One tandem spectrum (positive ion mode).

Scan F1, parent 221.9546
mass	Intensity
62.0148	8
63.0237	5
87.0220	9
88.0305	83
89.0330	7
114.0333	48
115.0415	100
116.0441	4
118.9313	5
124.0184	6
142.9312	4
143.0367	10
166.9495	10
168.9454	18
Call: Tentative composition C9H5BrNO+. It comes off at 63 s.
Peak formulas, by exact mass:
  m/z 166.9495 C7H4Br+
  m/z 143.0367 C9H5NO+•
  m/z 115.0415 C8H5N+•
  m/z 88.0305 C7H4+•
  m/z 63.0237 C5H3+

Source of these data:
Source: Tunicata
Instrument: 6545 Q-TOF LC/MS
Preparation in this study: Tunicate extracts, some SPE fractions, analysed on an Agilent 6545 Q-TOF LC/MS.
Material: tunicate
Method: Agilent 6545 Q-TOF LC/MS
Title: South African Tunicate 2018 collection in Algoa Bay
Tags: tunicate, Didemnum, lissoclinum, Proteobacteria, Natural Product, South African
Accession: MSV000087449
